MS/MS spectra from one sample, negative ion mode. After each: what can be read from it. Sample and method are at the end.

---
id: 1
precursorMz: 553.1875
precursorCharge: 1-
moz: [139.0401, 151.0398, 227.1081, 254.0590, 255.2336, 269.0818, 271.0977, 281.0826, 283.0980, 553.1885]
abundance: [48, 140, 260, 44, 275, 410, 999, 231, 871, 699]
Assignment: Composition C33H29O8-; not identified further. Estimated probability 0.99. CE 27.5.
Annotated peaks: 139.0401 C7H7O3-; 151.0398 C8H7O3-; 227.1081 C15H15O2-; 269.0818 C16H13O4-; 271.0977 C16H15O4-; 281.0826 C17H13O4-; 283.0980 C17H15O4-; 553.1885 C33H29O8- (precursor)

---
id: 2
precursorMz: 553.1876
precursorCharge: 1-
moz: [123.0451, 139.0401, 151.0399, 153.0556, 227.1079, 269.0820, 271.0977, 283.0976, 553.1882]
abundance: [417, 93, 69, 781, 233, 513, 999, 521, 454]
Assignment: Composition C33H29O8-; not identified further. Estimated probability 0.99. CE 27.5.
Annotated peaks: 123.0451 C7H7O2-; 139.0401 C7H7O3-; 151.0399 C8H7O3-; 153.0556 C8H9O3-; 227.1079 C15H15O2-; 269.0820 C16H13O4-; 271.0977 C16H15O4-; 283.0976 C17H15O4-; 553.1882 C33H29O8- (precursor)

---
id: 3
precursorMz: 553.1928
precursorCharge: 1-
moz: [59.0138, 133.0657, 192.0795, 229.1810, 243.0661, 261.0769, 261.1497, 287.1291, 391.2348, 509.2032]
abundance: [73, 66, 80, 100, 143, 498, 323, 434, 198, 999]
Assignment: Ion C26H33O13-, likely [M-H]- of C26H34O13; structure open. Estimated probability 0.75. CE 27.5.
Annotated peaks: 59.0138 C2H3O2-; 133.0657 C9H9O-; 229.1810 C13H25O3-; 243.0661 C14H11O4-; 261.0769 C14H13O5-; 261.1497 C16H21O3-; 287.1291 C17H19O4-; 509.2032 C25H33O11- (CO2 lost)

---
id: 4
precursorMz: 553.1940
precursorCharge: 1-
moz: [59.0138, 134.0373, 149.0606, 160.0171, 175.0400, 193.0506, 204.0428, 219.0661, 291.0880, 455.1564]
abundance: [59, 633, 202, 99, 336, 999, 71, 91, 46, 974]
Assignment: Ion C26H33O13-, likely [M-H]- of C26H34O13; structure open. Estimated probability 0.92. CE 27.5.
Annotated peaks: 59.0138 C2H3O2-; 134.0373 C8H6O2-•; 149.0606 C9H9O2-; 175.0400 C10H7O3-; 193.0506 C10H9O4-; 219.0661 C12H11O4-; 291.0880 C15H15O6-; 455.1564 C21H27O11- (C5H6O2 lost)

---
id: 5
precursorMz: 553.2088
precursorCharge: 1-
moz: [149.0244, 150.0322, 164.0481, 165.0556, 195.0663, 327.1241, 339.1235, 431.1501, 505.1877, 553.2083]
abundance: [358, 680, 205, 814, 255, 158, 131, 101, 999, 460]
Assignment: Ion C30H33O10-, likely [M-H]- of C30H34O10; structure open. Estimated probability 0.97. CE 27.5.
Annotated peaks: 149.0244 C8H5O3-; 150.0322 C8H6O3-•; 164.0481 C9H8O3-•; 165.0556 C9H9O3-; 195.0663 C10H11O4-; 327.1241 C19H19O5-; 339.1235 C20H19O5-; 431.1501 C26H23O6-; 505.1877 C29H29O8- (CH4O2 lost); 553.2083 C30H33O10- (precursor)
Possible structures for C30H34O10 [M-H]- (probability): COc1cc(C(O)C(CO)Oc2ccc(C3Oc4c(OC)cc(C=CCO)cc4C3CO)cc2OC)ccc1O: 38%; COc1cc(CC2(O)COC(c3cc4c(c(OC)c3)OC(CO)(c3ccc(O)c(OC)c3)C4)C2CO)ccc1O: 4%; Lappaol E, COc1cc(CC2C(=O)OCC2Cc2ccc(OC(CO)C(O)c3ccc(O)c(OC)c3)c(OC)c2)ccc1O: 4%; none of these: 54%

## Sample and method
Source given for the study: Coptis chinensis
Mass spectrometer: Q Exactive
Project: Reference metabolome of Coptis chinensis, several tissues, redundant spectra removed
